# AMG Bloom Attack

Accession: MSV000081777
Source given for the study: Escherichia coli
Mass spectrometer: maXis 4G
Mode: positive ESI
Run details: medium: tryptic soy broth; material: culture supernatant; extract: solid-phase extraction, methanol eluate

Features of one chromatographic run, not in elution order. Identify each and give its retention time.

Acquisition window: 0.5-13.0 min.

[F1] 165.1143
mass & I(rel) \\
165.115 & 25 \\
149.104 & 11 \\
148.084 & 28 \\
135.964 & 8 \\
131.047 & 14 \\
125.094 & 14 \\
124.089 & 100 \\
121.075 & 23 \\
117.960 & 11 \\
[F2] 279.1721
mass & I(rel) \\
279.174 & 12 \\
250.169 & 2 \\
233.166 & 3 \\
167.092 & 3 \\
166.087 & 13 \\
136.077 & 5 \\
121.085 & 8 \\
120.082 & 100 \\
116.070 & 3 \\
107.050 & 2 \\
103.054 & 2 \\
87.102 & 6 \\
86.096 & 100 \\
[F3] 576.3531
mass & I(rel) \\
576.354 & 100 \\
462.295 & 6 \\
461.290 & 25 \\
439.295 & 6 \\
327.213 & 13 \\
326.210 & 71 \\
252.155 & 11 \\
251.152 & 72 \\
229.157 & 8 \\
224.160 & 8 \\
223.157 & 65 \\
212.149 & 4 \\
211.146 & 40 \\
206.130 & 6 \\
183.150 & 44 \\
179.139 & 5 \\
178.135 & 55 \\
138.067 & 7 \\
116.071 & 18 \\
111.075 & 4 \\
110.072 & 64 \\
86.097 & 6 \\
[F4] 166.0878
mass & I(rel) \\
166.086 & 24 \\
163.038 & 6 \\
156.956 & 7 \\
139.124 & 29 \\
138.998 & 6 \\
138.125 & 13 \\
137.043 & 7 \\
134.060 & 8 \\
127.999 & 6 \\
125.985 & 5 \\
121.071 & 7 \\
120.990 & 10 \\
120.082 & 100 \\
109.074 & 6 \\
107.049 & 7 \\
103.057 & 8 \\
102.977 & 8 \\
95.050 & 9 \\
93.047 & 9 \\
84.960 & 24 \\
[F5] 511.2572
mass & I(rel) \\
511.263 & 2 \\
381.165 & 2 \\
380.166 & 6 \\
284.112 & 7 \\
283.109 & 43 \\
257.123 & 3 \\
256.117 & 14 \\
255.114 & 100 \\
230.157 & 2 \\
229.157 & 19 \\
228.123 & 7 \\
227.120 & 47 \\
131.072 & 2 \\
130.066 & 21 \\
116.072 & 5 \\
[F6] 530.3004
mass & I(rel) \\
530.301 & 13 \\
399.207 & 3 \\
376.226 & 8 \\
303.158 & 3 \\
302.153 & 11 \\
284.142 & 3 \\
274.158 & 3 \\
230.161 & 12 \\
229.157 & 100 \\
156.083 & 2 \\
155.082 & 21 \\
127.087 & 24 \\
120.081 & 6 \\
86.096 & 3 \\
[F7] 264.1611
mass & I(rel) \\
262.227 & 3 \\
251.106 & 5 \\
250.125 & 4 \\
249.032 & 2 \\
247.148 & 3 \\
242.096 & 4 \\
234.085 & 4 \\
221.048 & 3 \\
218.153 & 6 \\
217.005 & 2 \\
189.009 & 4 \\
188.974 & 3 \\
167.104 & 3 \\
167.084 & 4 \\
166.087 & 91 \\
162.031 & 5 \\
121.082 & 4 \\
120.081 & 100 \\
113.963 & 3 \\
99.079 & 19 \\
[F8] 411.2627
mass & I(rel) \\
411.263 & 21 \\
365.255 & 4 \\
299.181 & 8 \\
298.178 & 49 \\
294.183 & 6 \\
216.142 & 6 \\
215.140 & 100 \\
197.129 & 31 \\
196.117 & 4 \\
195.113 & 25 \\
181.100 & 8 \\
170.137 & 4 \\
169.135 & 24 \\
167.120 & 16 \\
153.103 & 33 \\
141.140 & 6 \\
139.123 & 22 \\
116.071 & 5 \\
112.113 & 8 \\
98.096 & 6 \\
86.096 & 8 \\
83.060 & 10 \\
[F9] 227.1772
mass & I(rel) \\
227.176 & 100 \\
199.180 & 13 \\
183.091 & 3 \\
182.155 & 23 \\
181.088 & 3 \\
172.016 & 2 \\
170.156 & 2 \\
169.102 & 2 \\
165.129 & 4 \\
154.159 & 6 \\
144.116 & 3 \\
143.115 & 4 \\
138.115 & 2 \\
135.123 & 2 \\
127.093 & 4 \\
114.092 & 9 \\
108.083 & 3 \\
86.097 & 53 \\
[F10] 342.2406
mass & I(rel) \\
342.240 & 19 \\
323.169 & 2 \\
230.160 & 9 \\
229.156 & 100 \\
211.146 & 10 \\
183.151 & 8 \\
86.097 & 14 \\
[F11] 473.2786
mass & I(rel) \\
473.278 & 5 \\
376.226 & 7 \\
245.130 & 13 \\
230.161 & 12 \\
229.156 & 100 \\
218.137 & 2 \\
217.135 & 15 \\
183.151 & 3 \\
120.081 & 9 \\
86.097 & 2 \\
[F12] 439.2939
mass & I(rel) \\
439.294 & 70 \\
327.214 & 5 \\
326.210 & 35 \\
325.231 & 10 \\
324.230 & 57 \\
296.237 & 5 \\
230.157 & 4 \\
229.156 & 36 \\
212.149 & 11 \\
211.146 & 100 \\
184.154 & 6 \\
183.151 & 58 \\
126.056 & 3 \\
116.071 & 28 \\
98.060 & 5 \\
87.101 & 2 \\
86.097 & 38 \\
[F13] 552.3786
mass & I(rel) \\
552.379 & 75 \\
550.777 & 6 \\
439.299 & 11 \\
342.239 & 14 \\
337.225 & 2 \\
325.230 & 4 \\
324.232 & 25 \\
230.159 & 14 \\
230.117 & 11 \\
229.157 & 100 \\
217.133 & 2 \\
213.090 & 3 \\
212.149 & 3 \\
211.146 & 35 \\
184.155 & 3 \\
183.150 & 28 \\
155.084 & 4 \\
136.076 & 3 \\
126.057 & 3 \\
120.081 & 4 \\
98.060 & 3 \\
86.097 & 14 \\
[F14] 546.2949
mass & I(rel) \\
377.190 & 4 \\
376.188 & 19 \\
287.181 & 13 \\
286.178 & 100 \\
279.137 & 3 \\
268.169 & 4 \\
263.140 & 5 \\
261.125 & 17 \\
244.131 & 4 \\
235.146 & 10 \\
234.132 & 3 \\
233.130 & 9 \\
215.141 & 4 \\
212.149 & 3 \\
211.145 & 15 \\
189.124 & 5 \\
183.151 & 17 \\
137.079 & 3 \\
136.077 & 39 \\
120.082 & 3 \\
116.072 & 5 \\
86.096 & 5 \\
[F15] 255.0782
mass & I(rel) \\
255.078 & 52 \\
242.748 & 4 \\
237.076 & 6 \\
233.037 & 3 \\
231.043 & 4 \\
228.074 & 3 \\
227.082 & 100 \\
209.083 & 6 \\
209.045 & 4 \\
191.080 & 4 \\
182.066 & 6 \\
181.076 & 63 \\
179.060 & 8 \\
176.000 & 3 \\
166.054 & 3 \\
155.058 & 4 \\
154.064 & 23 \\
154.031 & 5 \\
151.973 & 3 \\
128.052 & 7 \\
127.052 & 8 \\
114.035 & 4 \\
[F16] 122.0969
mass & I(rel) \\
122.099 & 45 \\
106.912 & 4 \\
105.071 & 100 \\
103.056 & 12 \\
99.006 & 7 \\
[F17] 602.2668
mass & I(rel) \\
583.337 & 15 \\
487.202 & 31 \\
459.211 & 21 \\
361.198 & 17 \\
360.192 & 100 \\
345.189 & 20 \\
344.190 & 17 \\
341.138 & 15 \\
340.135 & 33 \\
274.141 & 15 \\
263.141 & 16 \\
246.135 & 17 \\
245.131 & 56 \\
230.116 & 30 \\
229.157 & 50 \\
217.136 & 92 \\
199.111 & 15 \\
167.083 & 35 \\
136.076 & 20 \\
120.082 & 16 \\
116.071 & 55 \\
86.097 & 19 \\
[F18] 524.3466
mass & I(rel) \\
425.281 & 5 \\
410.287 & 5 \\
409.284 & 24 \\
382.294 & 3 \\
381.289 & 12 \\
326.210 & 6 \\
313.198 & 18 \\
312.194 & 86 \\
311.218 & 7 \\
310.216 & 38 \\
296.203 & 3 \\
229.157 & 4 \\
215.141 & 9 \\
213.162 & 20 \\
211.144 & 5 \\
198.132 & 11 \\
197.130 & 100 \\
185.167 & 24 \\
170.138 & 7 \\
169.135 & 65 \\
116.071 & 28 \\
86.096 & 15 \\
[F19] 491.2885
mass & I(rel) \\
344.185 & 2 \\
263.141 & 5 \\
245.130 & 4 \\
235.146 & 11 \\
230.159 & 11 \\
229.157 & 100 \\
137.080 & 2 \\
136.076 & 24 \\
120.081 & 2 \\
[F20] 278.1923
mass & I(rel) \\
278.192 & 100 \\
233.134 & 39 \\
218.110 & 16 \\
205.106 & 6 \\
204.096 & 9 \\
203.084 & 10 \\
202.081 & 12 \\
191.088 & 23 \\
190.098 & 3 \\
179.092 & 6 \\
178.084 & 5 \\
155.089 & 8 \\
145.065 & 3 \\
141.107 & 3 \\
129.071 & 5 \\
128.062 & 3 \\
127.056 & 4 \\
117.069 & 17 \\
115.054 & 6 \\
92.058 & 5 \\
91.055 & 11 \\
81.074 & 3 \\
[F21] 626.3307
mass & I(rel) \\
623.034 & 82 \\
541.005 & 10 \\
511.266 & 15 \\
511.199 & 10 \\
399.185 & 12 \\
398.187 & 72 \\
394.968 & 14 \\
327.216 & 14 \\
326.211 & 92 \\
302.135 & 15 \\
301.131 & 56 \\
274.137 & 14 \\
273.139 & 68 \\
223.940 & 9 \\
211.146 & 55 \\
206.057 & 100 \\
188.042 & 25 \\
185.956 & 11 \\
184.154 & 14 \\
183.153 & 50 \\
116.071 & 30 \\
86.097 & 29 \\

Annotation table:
F1 (165.1143): The ion is C8H13N4+. RT = 10.01 min.
Fragment ions: 165.115 C8H13N4+ precursor | 124.089 C6H10N3+ (loss of C2H3N) | 121.075 C7H9N2+ (loss of CH4N2)
F2 (279.1721): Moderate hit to H-Leu-Phe-OH, CC(C)CC(N)C(=O)NC(Cc1ccccc1)C(=O)O; C15H22N2O3 as [M+H]+. The formula is firmer than the structure. Ambiguous: Phenylalanylisoleucine (CCC(C)C(NC(=O)C(N)Cc1ccccc1)C(=O)O) fits too. RT = 2.49 min.
Fragment ions: 279.174 C15H23N2O3+ precursor | 166.087 C9H12NO2+ | 120.082 C8H10N+ | 103.054 C8H7+ | 86.096 C5H12N+
F3 (576.3531): Ion C28H46N7O6+, likely [M+H]+ of C28H45N7O6; structure open. Likely class: Polypeptides. RT = 2.48 min.
Fragment ions: 576.354 C28H46N7O6+ precursor | 211.146 C11H19N2O2+ | 206.130 C11H16N3O+ | 183.150 C10H19N2O+ | 178.135 C10H16N3+ | 116.071 C5H10NO2+ | 110.072 C5H8N3+ | 86.097 C5H12N+
Possible structures for C28H45N7O6 [M+H]+ (probability): 13% CC(C)CC(NC(=O)C1CCCN1C(=O)C(CC(C)C)NC(=O)C(N)Cc1cnc[nH]1)C(=O)N1CCCC1C(=O)O | 4% CCC(C)C(NC(=O)C1CCCN1C(=O)C(NC(=O)C(N)Cc1cnc[nH]1)C(C)CC)C(=O)N1CCCC1C(=O)O (in silico) | 3% CCC(C)C(NC(=O)C(N)Cc1cnc[nH]1)C(=O)N1CCCC1C(=O)NC(CC(C)C)C(=O)N1CCCC1C(=O)O (in silico) | 80% something else
F4 (166.0878): Ion C9H12NO2+, likely [M+H]+ of C9H11NO2; structure open. RT = 3.36 min.
Fragment ions: 166.086 C9H12NO2+ precursor | 134.060 C8H8NO+ (loss of CH4O) | 120.082 C8H10N+ (loss of CH2O2) | 107.049 C7H7O+ (loss of C2H5NO) | 95.050 C6H7O+ (loss of C3H5NO)
Possible structures (probability): 6% Phenylalanine, NC(Cc1ccccc1)C(=O)O as [M+H]+ | 5% Cinnamic acid, O=C(O)C=Cc1ccccc1 as [M+NH4]+ | 89% something else
F5 (511.2572): Ion C27H35N4O6+, likely [M+H]+ of C27H34N4O6; structure open. RT = 3.03 min.
Fragment ions: 380.166 C26H22NO2+ | 283.109 C16H15N2O3+ | 255.114 C15H15N2O2+ | 227.120 C14H15N2O+ | 130.066 C9H8N+
F6 (530.3004): Ion C27H40N5O6+, likely [M+H]+ of C27H39N5O6; structure open. RT = 2.74 min.
Fragment ions: 530.301 C27H40N5O6+ precursor | 302.153 C16H20N3O3+ | 155.082 C7H11N2O2+ | 127.087 C6H11N2O+ | 120.081 C8H10N+
Possible structures for C27H39N5O6 [M+H]+ (probability): 49% CCC(C)C(NC(=O)C1CCCN1C(=O)C(Cc1ccccc1)NC(=O)C1CCCN1C(=O)CN)C(=O)O | 21% CC(C)CC(NC(=O)C1CCCN1C(=O)C(Cc1ccccc1)NC(=O)C1CCCN1C(=O)CN)C(=O)O | 30% something else
F7 (264.1611): [M+H]+, C15H21NO3, CCCCCC(=O)NC(Cc1ccccc1)C(=O)O, Phe-C6:0 [level 2]. RT = 3.29 min.
Fragment ions: 218.153 C14H20NO+ (loss of CH2O2) | 167.084 C13H11+ (loss of C2H11NO3) | 166.087 C9H12NO2+ from *NC(Cc1ccccc1)C(=O)O | 120.081 C8H10N+ phenylalanine immonium | 99.079 C6H11O+ from *C(=O)CCCCC
F8 (411.2627): Ion C20H35N4O5+, likely [M+H]+ of C20H34N4O5; structure open. RT = 2.45 min.
Fragment ions: 411.263 C20H35N4O5+ precursor | 365.255 C19H33N4O3+ (loss of CH2O2) | 294.183 C15H24N3O3+ | 215.140 C10H19N2O3+ | 197.129 C10H17N2O2+ | 195.113 C10H15N2O2+ | 181.100 C14H13+ | 169.135 C9H17N2O+ | 167.120 C9H15N2O+ | 153.103 C8H13N2O+ | 141.140 C8H17N2+ | 139.123 C8H15N2+ | 116.071 C5H10NO2+ | 112.113 C7H14N+ | 98.096 C6H12N+ | 86.096 C5H12N+ | 83.060 C4H7N2+
F9 (227.1772): Ion C12H23N2O2+, likely [M+H]+ of C12H22N2O2; structure open. Likely class: Carboxylic acids and derivatives. RT = 2.83 min.
Fragment ions: 227.176 C12H23N2O2+ precursor | 199.180 C11H23N2O+ (loss of CO) | 182.155 C11H20NO+ (loss of CH3NO) | 170.156 C10H20NO+ (loss of C2H3NO) | 154.159 C10H20N+ (loss of C2H3NO2) | 114.092 C6H12NO+ | 86.097 C5H12N+
Possible structures for C12H22N2O2 [M+H]+ (probability): 51% Cyclo(L-leucyl-leucyl), CC(C)CC1NC(=O)C(CC(C)C)NC1=O | 4% Cyclo-(Leu-Ile), CCC(C)C1N=C(O)C(CC(C)C)N=C1O | 45% something else
F10 (342.2406): [M+H]+, C17H31N3O4, CCC(C)C(N)C(=O)N1CCCC1C(=O)NC(C(=O)O)C(C)CC, diprotin A [level 2] No standard was run, so an isomer is possible. RT = 2.47 min.
Fragment ions: 342.240 C17H32N3O4+ precursor | 229.156 C11H21N2O3+ | 211.146 C11H19N2O2+ | 183.151 C10H19N2O+ | 86.097 C5H12N+
F11 (473.2786): Ion C25H37N4O5+, likely [M+H]+ of C25H36N4O5; structure open. RT = 2.68 min.
Fragment ions: 473.278 C25H37N4O5+ precursor | 245.130 C14H17N2O2+ | 229.156 C11H21N2O3+ | 217.135 C13H17N2O+ | 120.081 C8H10N+
Possible structures for C25H36N4O5 [M+H]+ (probability): 19% CCC(C)C(NC(=O)C1CCCN1C(=O)C(Cc1ccccc1)NC(=O)C1CCCN1)C(=O)O (in silico) | 3% CC(C)CC(NC(=O)C1CCCN1C(=O)C(Cc1ccccc1)NC(=O)C1CCCN1)C(=O)O (in silico) | 78% something else
F12 (439.2939): Ion C22H39N4O5+, likely [M+H]+ of C22H38N4O5; structure open. RT = 2.60 min.
Fragment ions: 439.294 C22H39N4O5+ precursor | 324.230 C17H30N3O3+ | 296.237 C21H30N+ | 229.156 C11H21N2O3+ | 211.146 C11H19N2O2+ | 183.151 C10H19N2O+ | 116.071 C5H10NO2+ | 98.060 C5H8NO+ | 86.097 C5H12N+
Possible structures for C22H38N4O5 [M+H]+ (probability): 7% CC(C)CC(N)C(=O)N1CCCC1C(=O)NC(CC(C)C)C(=O)N1CCCC1C(=O)O (in silico) | 4% CCC(C)C(N)C(=O)N1CCCC1C(=O)NC(CC(C)C)C(=O)N1CCCC1C(=O)O (in silico) | 3% CCC(C)C(NC(=O)C1CCCN1C(=O)C(N)CC(C)C)C(=O)N1CCCC1C(=O)O (in silico) | 86% something else
F13 (552.3786): Ion C28H50N5O6+, likely [M+H]+ of C28H49N5O6; structure open. RT = 2.81 min.
Fragment ions: 552.379 C28H50N5O6+ precursor | 439.299 C27H39N2O3+ | 342.239 C17H32N3O4+ | 325.230 C14H33N2O6+ | 230.117 C14H16NO2+ | 211.146 C11H19N2O2+ | 183.150 C10H19N2O+ | 120.081 C8H10N+ | 86.097 C5H12N+
Possible structures for C28H49N5O6 [M+H]+ (probability): 33% CC(C)CC(N)C(=O)N1CCCC1C(=O)NC(CC(C)C)C(=O)N1CCCC1C(=O)NC(CC(C)C)C(=O)O | 10% CCC(C)C(N)C(=O)N1CCCC1C(=O)NC(C(=O)N1CCCC1C(=O)NC(C(=O)O)C(C)CC)C(C)CC (in silico) | 57% something else
F14 (546.2949): Ion C27H40N5O7+, likely [M+H]+ of C27H39N5O7; structure open. RT = 2.46 min.
Fragment ions: 263.140 C14H19N2O3+ | 261.125 C14H17N2O3+ | 233.130 C13H17N2O2+ | 211.145 C11H19N2O2+ | 189.124 C8H17N2O3+ | 183.151 C10H19N2O+ | 136.077 C8H10NO+ | 116.072 C5H10NO2+ | 86.096 C5H12N+
F15 (255.0782): Ion C14H11N2O3+, likely [M+H]+ of C14H10N2O3; structure open. RT = 3.16 min.
Fragment ions: 255.078 C14H11N2O3+ precursor | 227.082 C13H11N2O2+ (loss of CO) | 181.076 C12H9N2+ (loss of C2H2O3) | 179.060 C12H7N2+ (loss of C2H4O3) | 154.064 C11H8N+
Possible structures for C14H10N2O3 [M+H]+ (probability): 6% O=C(O)c1cc2c([nH]c3ccccc32)c(C=CO)n1 (in silico) | 6% 9H-Pyrido(3,4-b)indole-3-carboxylic acid, 1-acetyl-, CC(=O)c1nc(C(=O)O)cc2c1[nH]c1ccccc12 | 3% 5-methyl-4-oxo-1H-1,10-phenanthroline-2-carboxylic acid, Cc1cc2cccnc2c2[nH]c(C(=O)O)cc(=O)c12 | 85% something else
F16 (122.0969): The ion is C8H12N+. RT = 3.03 min.
Fragment ions: 105.071 C8H9+ (loss of NH3)
F17 (602.2668): Ion C29H40N5O7S+, likely [M+H]+ of C29H39N5O7S; structure open. RT = 2.85 min.
Fragment ions: 274.141 C11H20N3O5+ | 136.076 C8H10NO+ | 120.082 C8H10N+ | 116.071 C5H10NO2+ | 86.097 C5H12N+
Possible structures for C29H39N5O7S [M+H]+ (probability): 21% CSCCC(NC(=O)C1CCC(=O)N1)C(=O)N1CCCC1C(=O)NC(Cc1ccccc1)C(=O)N1CCCC1C(=O)O (in silico) | 79% something else
F18 (524.3466): Ion C26H46N5O6+, likely [M+H]+ of C26H45N5O6; structure open. Likely class: Polypeptides. RT = 2.59 min.
Fragment ions: 326.210 C16H28N3O4+ | 312.194 C15H26N3O4+ | 215.141 C10H19N2O3+ | 213.162 C11H21N2O2+ | 211.144 C11H19N2O2+ | 197.130 C10H17N2O2+ | 185.167 C10H21N2O+ | 169.135 C9H17N2O+ | 116.071 C5H10NO2+ | 86.096 C5H12N+
Possible structures for C26H45N5O6 [M+H]+ (probability): 45% CC(C)CC(NC(=O)C(N)C(C)C)C(=O)N1CCCC1C(=O)NC(C(=O)N1CCCC1C(=O)O)C(C)C | 5% CCC(C)C(NC(=O)C(N)C(C)C)C(=O)N1CCCC1C(=O)NC(C(=O)N1CCCC1C(=O)O)C(C)C (in silico) | 50% something else
F19 (491.2885): The ion is C25H39N4O6+. RT = 2.55 min.
Fragment ions: 245.130 C14H17N2O2+ | 235.146 C13H19N2O2+ | 136.076 C8H10NO+
F20 (278.1923): The ion is C20H24N+. Likely class: Dibenzocycloheptenes. RT = 3.09 min.
Fragment ions: 278.192 C20H24N+ precursor | 233.134 C18H17+ (loss of C2H7N) | 129.071 C10H9+ | 127.056 C10H7+ | 117.069 C9H9+ | 115.054 C9H7+ | 91.055 C7H7+
F21 (626.3307): Ion C31H44N7O7+, likely [M+H]+ of C31H43N7O7; structure open. RT = 3.32 min.
Fragment ions: 511.199 C24H27N6O7+ | 399.185 C17H27N4O7+ | 206.057 C9H8N3O3+ | 116.071 C5H10NO2+ | 86.097 C5H12N+
